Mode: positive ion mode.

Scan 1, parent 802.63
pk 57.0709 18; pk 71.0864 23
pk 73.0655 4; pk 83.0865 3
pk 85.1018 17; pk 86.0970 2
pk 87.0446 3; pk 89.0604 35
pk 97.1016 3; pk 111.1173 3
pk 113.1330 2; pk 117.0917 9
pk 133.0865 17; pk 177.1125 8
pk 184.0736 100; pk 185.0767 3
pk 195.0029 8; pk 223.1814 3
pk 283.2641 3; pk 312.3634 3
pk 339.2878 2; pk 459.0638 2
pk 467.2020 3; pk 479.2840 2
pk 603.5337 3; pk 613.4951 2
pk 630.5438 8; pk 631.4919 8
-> Level 3: PC 37:1 | C45H88NO8P | [M+H]+. Only the total of carbons and double bonds is known. Retention 17.0 min.
Annotated peaks: m/z 57.0709 C4H9+ | m/z 71.0864 C5H11+ | m/z 85.1018 C6H13+ | m/z 117.0917 C6H13O2+ | m/z 184.0736 C5H15NO4P+

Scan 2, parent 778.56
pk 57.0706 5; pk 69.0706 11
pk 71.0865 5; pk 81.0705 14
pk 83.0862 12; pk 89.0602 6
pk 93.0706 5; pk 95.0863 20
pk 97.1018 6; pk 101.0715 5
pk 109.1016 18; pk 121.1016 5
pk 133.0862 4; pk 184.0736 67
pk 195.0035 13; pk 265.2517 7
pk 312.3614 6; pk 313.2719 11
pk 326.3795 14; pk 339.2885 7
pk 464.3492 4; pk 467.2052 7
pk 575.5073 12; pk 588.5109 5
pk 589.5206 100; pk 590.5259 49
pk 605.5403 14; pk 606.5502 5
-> Level 4: C41H81NO10P+. Retention 17.0 min.
Annotated peaks: m/z 57.0706 C4H9+ | m/z 69.0706 C5H9+ | m/z 71.0865 C5H11+ | m/z 81.0705 C6H9+ | m/z 83.0862 C6H11+ | m/z 93.0706 C7H9+ | m/z 95.0863 C7H11+ | m/z 97.1018 C7H13+ | m/z 109.1016 C8H13+ | m/z 121.1016 C9H13+ | m/z 184.0736 C5H15NO4P+ | m/z 326.3795 C22H48N+ | m/z 467.2052 C20H36O10P+ | m/z 588.5109 C34H71NO4P+ | m/z 589.5206 C38H69O4+ | m/z 605.5403 C38H71NO4+•

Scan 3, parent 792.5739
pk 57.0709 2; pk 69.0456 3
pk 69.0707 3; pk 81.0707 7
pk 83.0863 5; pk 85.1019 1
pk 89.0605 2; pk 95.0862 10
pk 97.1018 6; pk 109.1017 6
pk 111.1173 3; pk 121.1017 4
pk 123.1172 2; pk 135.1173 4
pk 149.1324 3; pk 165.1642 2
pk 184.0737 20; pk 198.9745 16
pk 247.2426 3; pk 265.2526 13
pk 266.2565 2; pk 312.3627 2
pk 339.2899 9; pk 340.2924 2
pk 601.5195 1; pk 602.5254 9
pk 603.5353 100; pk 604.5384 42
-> Level 4: C42H83NO10P+. Retention 17.1 min.
Annotated peaks: m/z 81.0707 C6H9+ | m/z 83.0863 C6H11+ | m/z 95.0862 C7H11+ | m/z 97.1018 C7H13+ | m/z 109.1017 C8H13+ | m/z 121.1017 C9H13+ | m/z 184.0737 C5H15NO4P+ | m/z 265.2526 C18H33O+ | m/z 339.2899 C21H39O3+ | m/z 603.5353 C39H71O4+

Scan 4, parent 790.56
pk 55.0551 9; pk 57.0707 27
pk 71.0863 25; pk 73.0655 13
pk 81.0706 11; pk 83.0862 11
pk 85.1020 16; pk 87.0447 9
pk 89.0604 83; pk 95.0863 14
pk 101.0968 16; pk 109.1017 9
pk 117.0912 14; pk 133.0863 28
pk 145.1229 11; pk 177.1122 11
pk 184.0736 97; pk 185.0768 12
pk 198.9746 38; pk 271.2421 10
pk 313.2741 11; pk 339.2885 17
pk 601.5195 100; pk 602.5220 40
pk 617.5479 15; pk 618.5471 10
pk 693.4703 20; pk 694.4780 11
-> The ion is best explained as C42H81NO10P+. Retention 17.1 min.
Annotated peaks: m/z 55.0551 C4H7+ | m/z 57.0707 C4H9+ | m/z 71.0863 C5H11+ | m/z 73.0655 C4H9O+ | m/z 81.0706 C6H9+ | m/z 83.0862 C6H11+ | m/z 85.1020 C6H13+ | m/z 87.0447 C4H7O2+ | m/z 95.0863 C7H11+ | m/z 101.0968 C6H13O+ | m/z 109.1017 C8H13+ | m/z 117.0912 C6H13O2+ | m/z 145.1229 C8H17O2+ | m/z 184.0736 C5H15NO4P+ | m/z 271.2421 C20H31+ | m/z 313.2741 C19H37O3+ | m/z 601.5195 C39H69O4+ | m/z 618.5471 C39H72NO4+ | m/z 693.4703 C36H70O10P+ loss of C6H11N

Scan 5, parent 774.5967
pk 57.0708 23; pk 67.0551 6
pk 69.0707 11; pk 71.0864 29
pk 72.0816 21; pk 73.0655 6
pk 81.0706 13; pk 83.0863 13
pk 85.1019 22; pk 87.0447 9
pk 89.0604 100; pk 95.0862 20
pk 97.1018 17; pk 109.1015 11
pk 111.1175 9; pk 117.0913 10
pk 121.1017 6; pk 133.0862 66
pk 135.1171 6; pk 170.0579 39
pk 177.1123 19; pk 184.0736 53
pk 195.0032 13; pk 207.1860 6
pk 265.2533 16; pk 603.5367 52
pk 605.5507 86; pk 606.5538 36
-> Level 3: PC 35:1 | C43H84NO8P | [M+H]+. Retention 17.1 min.
Annotated peaks: m/z 57.0708 C4H9+ | m/z 67.0551 C5H7+ | m/z 69.0707 C5H9+ | m/z 71.0864 C5H11+ | m/z 72.0816 C4H10N+ | m/z 73.0655 C4H9O+ | m/z 81.0706 C6H9+ | m/z 83.0863 C6H11+ | m/z 85.1019 C6H13+ | m/z 87.0447 C4H7O2+ | m/z 95.0862 C7H11+ | m/z 97.1018 C7H13+ | m/z 109.1015 C8H13+ | m/z 111.1175 C8H15+ | m/z 117.0913 C6H13O2+ | m/z 121.1017 C9H13+ | m/z 135.1171 C10H15+ | m/z 170.0579 C4H13NO4P+ | m/z 184.0736 C5H15NO4P+ | m/z 265.2533 C18H33O+ | m/z 603.5367 C39H71O4+ | m/z 605.5507 C39H73O4+

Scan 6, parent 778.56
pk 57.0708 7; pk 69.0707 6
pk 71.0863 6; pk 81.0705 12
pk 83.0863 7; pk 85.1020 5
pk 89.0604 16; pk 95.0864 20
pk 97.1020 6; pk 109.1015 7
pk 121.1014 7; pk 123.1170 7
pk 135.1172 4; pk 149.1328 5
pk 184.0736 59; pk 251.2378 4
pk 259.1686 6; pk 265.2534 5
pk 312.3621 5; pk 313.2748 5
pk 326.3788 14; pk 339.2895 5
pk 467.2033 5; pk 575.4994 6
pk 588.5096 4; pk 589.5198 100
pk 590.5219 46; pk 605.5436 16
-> Formula only (level 4): ion C41H81NO10P+; adduct uncertain. Retention 17.2 min.
Annotated peaks: m/z 57.0708 C4H9+ | m/z 69.0707 C5H9+ | m/z 71.0863 C5H11+ | m/z 81.0705 C6H9+ | m/z 83.0863 C6H11+ | m/z 85.1020 C6H13+ | m/z 95.0864 C7H11+ | m/z 97.1020 C7H13+ | m/z 109.1015 C8H13+ | m/z 121.1014 C9H13+ | m/z 123.1170 C9H15+ | m/z 135.1172 C10H15+ | m/z 149.1328 C11H17+ | m/z 184.0736 C5H15NO4P+ | m/z 251.2378 C17H31O+ | m/z 265.2534 C18H33O+ | m/z 312.3621 C21H46N+ | m/z 313.2748 C19H37O3+ | m/z 326.3788 C22H48N+ | m/z 339.2895 C21H39O3+ | m/z 467.2033 C20H36O10P+ | m/z 589.5198 C38H69O4+

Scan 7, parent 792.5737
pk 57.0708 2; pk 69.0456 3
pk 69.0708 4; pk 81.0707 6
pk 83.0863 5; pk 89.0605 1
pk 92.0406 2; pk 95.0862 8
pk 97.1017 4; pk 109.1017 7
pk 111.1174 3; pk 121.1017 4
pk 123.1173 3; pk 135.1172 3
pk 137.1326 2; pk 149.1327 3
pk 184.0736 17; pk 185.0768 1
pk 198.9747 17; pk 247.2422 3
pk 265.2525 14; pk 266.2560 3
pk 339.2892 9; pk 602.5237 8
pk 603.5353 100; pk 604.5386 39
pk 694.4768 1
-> Lipid: PG 36:2 (C42H79O10P, [M+NH4]+). Retention 17.2 min.
Annotated peaks: m/z 81.0707 C6H9+ | m/z 83.0863 C6H11+ | m/z 95.0862 C7H11+ | m/z 109.1017 C8H13+ | m/z 121.1017 C9H13+ | m/z 265.2525 C18H33O+ | m/z 339.2892 C21H39O3+ | m/z 603.5353 C39H71O4+

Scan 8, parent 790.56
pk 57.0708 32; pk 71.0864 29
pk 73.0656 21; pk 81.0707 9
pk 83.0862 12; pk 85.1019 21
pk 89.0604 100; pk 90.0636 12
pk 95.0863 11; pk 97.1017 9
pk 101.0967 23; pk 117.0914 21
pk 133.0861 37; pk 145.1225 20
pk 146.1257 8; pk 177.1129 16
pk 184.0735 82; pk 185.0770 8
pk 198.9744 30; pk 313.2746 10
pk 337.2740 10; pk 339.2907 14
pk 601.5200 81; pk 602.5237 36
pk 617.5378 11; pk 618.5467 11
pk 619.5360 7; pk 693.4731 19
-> Precursor ion composition C42H81NO10P+; no structure assigned. Retention 17.2 min.
Annotated peaks: m/z 57.0708 C4H9+ | m/z 71.0864 C5H11+ | m/z 73.0656 C4H9O+ | m/z 81.0707 C6H9+ | m/z 83.0862 C6H11+ | m/z 85.1019 C6H13+ | m/z 95.0863 C7H11+ | m/z 97.1017 C7H13+ | m/z 101.0967 C6H13O+ | m/z 117.0914 C6H13O2+ | m/z 145.1225 C8H17O2+ | m/z 184.0735 C5H15NO4P+ | m/z 313.2746 C19H37O3+ | m/z 337.2740 C21H37O3+ | m/z 339.2907 C21H39O3+ | m/z 601.5200 C39H69O4+ | m/z 617.5378 C36H73O7+ | m/z 618.5467 C39H72NO4+ | m/z 693.4731 C36H70O10P+ loss of C6H11N

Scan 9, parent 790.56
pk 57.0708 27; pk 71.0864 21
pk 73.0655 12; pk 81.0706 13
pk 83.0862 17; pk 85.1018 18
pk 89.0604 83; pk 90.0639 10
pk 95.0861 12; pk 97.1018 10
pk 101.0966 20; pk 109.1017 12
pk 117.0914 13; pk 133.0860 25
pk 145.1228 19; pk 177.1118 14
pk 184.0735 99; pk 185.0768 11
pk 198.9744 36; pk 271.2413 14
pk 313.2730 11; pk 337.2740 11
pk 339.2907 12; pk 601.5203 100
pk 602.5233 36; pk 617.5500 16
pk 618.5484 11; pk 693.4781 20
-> The ion is best explained as C42H81NO10P+. Retention 17.3 min.
Annotated peaks: m/z 57.0708 C4H9+ | m/z 71.0864 C5H11+ | m/z 73.0655 C4H9O+ | m/z 81.0706 C6H9+ | m/z 83.0862 C6H11+ | m/z 85.1018 C6H13+ | m/z 95.0861 C7H11+ | m/z 97.1018 C7H13+ | m/z 101.0966 C6H13O+ | m/z 109.1017 C8H13+ | m/z 117.0914 C6H13O2+ | m/z 145.1228 C8H17O2+ | m/z 184.0735 C5H15NO4P+ | m/z 337.2740 C21H37O3+ | m/z 339.2907 C21H39O3+ | m/z 601.5203 C39H69O4+ | m/z 617.5500 C40H73O4+ | m/z 618.5484 C39H72NO4+

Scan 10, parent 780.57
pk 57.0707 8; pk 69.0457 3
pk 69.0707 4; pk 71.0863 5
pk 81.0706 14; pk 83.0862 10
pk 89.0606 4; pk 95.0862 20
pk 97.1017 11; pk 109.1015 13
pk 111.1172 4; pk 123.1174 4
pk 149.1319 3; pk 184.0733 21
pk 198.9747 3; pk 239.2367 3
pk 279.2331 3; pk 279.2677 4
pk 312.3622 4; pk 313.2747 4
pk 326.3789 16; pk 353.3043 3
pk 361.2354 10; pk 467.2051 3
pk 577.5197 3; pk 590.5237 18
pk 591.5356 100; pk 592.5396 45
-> Level 4: C41H83NO10P+. Retention 17.3 min.
Annotated peaks: m/z 57.0707 C4H9+ | m/z 69.0707 C5H9+ | m/z 71.0863 C5H11+ | m/z 81.0706 C6H9+ | m/z 83.0862 C6H11+ | m/z 95.0862 C7H11+ | m/z 97.1017 C7H13+ | m/z 109.1015 C8H13+ | m/z 123.1174 C9H15+ | m/z 184.0733 C5H15NO4P+ | m/z 279.2677 C19H35O+ | m/z 313.2747 C19H37O3+ | m/z 326.3789 C22H48N+ | m/z 591.5356 C38H71O4+

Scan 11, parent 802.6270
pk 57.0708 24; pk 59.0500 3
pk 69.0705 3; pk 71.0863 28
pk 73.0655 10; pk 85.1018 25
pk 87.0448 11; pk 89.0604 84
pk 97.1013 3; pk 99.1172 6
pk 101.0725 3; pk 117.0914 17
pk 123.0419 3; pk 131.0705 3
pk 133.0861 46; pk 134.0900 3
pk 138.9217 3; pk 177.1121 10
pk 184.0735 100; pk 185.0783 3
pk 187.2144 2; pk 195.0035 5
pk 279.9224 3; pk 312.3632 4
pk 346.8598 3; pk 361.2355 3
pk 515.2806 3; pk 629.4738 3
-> PC 37:1, C45H88NO8P, [M+H]+; phosphatidylcholine by its class-specific fragments. Sum composition; the individual chains are not resolved. Retention 17.4 min.
Annotated peaks: m/z 57.0708 C4H9+ | m/z 71.0863 C5H11+ | m/z 73.0655 C4H9O+ | m/z 85.1018 C6H13+ | m/z 87.0448 C4H7O2+ | m/z 99.1172 C7H15+ | m/z 117.0914 C6H13O2+ | m/z 184.0735 C5H15NO4P+ | m/z 312.3632 C21H46N+

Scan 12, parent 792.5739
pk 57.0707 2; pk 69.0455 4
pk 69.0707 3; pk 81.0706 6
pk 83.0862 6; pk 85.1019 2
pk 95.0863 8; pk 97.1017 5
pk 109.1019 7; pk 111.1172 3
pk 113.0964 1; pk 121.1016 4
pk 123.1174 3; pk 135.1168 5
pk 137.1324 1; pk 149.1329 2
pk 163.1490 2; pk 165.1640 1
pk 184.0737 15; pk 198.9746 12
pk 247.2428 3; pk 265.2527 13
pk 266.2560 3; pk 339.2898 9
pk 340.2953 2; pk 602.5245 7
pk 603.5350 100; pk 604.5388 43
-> phosphatidylglycerol (or its isomer BMP); PG 36:2; C42H79O10P; [M+NH4]+. Retention 17.4 min.
Annotated peaks: m/z 81.0706 C6H9+ | m/z 83.0862 C6H11+ | m/z 95.0863 C7H11+ | m/z 97.1017 C7H13+ | m/z 109.1019 C8H13+ | m/z 121.1016 C9H13+ | m/z 135.1168 C10H15+ | m/z 265.2527 C18H33O+ | m/z 339.2898 C21H39O3+ | m/z 603.5350 C39H71O4+

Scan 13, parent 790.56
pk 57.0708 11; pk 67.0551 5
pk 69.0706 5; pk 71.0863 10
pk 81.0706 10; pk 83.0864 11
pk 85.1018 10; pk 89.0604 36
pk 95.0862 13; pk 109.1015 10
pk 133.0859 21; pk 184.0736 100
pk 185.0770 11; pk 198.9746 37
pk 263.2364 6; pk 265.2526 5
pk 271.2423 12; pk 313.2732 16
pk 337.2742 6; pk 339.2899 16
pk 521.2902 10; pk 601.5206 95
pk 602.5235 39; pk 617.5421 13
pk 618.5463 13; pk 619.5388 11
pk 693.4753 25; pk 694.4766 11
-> The ion is best explained as C42H81NO10P+. Retention 17.4 min.
Annotated peaks: m/z 57.0708 C4H9+ | m/z 67.0551 C5H7+ | m/z 69.0706 C5H9+ | m/z 71.0863 C5H11+ | m/z 81.0706 C6H9+ | m/z 83.0864 C6H11+ | m/z 85.1018 C6H13+ | m/z 95.0862 C7H11+ | m/z 109.1015 C8H13+ | m/z 184.0736 C5H15NO4P+ | m/z 265.2526 C18H33O+ | m/z 271.2423 C20H31+ | m/z 313.2732 C19H37O3+ | m/z 337.2742 C21H37O3+ | m/z 339.2899 C21H39O3+ | m/z 521.2902 C25H46O9P+ | m/z 601.5206 C39H69O4+ | m/z 618.5463 C39H72NO4+ | m/z 693.4753 C39H68NO7P+•

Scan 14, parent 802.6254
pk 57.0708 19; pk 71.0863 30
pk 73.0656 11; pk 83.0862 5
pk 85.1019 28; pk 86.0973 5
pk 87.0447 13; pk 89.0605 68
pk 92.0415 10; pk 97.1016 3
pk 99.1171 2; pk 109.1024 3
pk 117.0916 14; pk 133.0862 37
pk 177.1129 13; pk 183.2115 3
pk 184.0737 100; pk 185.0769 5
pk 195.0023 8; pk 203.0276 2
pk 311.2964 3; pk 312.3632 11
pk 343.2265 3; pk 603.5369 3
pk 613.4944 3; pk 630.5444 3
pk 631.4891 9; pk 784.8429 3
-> PC 37:1, C45H88NO8P, [M+H]+; phosphatidylcholine by its class-specific fragments. Retention 17.5 min.
Annotated peaks: m/z 57.0708 C4H9+ | m/z 71.0863 C5H11+ | m/z 73.0656 C4H9O+ | m/z 83.0862 C6H11+ | m/z 85.1019 C6H13+ | m/z 86.0973 C5H12N+ | m/z 87.0447 C4H7O2+ | m/z 117.0916 C6H13O2+ | m/z 184.0737 C5H15NO4P+ | m/z 312.3632 C21H46N+

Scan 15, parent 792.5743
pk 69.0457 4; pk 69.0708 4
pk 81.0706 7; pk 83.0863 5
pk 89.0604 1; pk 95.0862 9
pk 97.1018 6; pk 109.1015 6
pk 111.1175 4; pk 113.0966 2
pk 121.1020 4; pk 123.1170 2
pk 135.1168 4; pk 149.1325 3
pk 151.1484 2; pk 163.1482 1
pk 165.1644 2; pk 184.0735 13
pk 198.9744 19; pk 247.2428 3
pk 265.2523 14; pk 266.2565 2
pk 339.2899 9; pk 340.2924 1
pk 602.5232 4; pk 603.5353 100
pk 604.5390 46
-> Level 3: PG 36:2 | C42H79O10P | [M+NH4]+. Retention 17.5 min.
Annotated peaks: m/z 81.0706 C6H9+ | m/z 83.0863 C6H11+ | m/z 95.0862 C7H11+ | m/z 97.1018 C7H13+ | m/z 109.1015 C8H13+ | m/z 265.2523 C18H33O+ | m/z 339.2899 C21H39O3+ | m/z 603.5353 C39H71O4+

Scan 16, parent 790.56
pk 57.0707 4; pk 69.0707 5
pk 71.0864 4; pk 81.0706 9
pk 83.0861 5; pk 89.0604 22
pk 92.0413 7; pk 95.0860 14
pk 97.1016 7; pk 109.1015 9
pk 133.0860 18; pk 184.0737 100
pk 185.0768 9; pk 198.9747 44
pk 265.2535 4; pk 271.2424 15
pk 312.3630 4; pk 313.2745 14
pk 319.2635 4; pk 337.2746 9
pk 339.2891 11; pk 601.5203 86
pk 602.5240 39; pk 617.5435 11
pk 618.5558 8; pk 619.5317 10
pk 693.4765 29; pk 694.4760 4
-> Formula only (level 4): ion C42H81NO10P+; adduct uncertain. Retention 17.6 min.
Annotated peaks: m/z 57.0707 C4H9+ | m/z 69.0707 C5H9+ | m/z 81.0706 C6H9+ | m/z 83.0861 C6H11+ | m/z 95.0860 C7H11+ | m/z 97.1016 C7H13+ | m/z 109.1015 C8H13+ | m/z 184.0737 C5H15NO4P+ | m/z 265.2535 C18H33O+ | m/z 271.2424 C20H31+ | m/z 312.3630 C21H46N+ | m/z 313.2745 C19H37O3+ | m/z 319.2635 C21H35O2+ | m/z 337.2746 C21H37O3+ | m/z 339.2891 C21H39O3+ | m/z 601.5203 C39H69O4+ | m/z 619.5317 C39H71O5+ | m/z 693.4765 C39H68NO7P+•

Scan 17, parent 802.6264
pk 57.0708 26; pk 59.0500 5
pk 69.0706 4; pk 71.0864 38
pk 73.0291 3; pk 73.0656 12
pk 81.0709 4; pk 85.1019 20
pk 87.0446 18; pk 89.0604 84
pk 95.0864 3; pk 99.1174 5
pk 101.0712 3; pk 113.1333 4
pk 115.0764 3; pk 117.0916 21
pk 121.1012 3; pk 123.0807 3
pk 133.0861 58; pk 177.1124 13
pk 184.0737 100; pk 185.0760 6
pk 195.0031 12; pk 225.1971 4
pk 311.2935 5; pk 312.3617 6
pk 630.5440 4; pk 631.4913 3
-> PC 37:1, C45H88NO8P, [M+H]+; phosphatidylcholine by its class-specific fragments. Retention 17.6 min.
Annotated peaks: m/z 57.0708 C4H9+ | m/z 59.0500 C3H7O+ | m/z 71.0864 C5H11+ | m/z 73.0656 C4H9O+ | m/z 85.1019 C6H13+ | m/z 87.0446 C4H7O2+ | m/z 99.1174 C7H15+ | m/z 117.0916 C6H13O2+ | m/z 184.0737 C5H15NO4P+

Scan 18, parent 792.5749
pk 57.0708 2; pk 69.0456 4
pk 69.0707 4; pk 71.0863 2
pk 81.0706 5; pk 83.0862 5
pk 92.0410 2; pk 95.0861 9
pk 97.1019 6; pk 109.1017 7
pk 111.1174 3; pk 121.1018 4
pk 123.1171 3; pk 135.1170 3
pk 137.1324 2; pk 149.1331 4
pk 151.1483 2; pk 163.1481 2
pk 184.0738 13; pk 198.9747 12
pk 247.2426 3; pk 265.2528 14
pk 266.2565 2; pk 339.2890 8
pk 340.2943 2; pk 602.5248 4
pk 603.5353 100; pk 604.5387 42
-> [M+NH4]+ of PG 36:2, C42H79O10P (rule-based lipid annotation). Retention 17.7 min.
Annotated peaks: m/z 81.0706 C6H9+ | m/z 83.0862 C6H11+ | m/z 95.0861 C7H11+ | m/z 97.1019 C7H13+ | m/z 109.1017 C8H13+ | m/z 121.1018 C9H13+ | m/z 265.2528 C18H33O+ | m/z 339.2890 C21H39O3+ | m/z 603.5353 C39H71O4+

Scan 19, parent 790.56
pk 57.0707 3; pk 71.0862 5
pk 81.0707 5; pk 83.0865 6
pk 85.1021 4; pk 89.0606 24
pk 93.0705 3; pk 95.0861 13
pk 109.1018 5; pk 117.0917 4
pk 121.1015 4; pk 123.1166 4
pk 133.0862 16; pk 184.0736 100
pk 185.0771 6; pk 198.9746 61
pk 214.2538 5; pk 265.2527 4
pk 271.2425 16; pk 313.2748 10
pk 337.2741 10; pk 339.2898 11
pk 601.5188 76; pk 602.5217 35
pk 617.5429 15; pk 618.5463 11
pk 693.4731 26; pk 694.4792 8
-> Formula only (level 4): ion C42H81NO10P+; adduct uncertain. Retention 17.7 min.
Annotated peaks: m/z 71.0862 C5H11+ | m/z 81.0707 C6H9+ | m/z 83.0865 C6H11+ | m/z 95.0861 C7H11+ | m/z 109.1018 C8H13+ | m/z 123.1166 C9H15+ | m/z 184.0736 C5H15NO4P+ | m/z 214.2538 C14H32N+ | m/z 271.2425 C20H31+ | m/z 313.2748 C19H37O3+ | m/z 337.2741 C21H37O3+ | m/z 339.2898 C21H39O3+ | m/z 601.5188 C39H69O4+ | m/z 618.5463 C39H72NO4+ | m/z 693.4731 C36H70O10P+ loss of C6H11N

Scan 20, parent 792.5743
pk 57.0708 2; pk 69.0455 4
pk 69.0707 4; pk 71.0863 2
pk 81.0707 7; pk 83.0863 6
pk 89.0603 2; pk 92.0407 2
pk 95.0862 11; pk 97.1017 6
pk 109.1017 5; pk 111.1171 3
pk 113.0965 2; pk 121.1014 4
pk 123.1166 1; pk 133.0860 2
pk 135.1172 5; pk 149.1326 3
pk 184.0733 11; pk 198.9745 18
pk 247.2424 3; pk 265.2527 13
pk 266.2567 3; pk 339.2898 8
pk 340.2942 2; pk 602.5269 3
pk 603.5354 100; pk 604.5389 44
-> Level 3: PG 36:2 | C42H79O10P | [M+NH4]+. Retention 17.8 min.
Annotated peaks: m/z 69.0707 C5H9+ | m/z 81.0707 C6H9+ | m/z 83.0863 C6H11+ | m/z 95.0862 C7H11+ | m/z 97.1017 C7H13+ | m/z 109.1017 C8H13+ | m/z 135.1172 C10H15+ | m/z 265.2527 C18H33O+ | m/z 339.2898 C21H39O3+ | m/z 603.5354 C39H71O4+

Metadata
Species: Nostoc punctiforme
MS platform: Q Exactive
Preparation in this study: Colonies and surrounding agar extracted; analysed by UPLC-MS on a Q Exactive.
Sample: strain: ATCC 29133 (PCC 73102); genotype: wild type
Title: Nostoc punctiforme ATCC 29133
Repository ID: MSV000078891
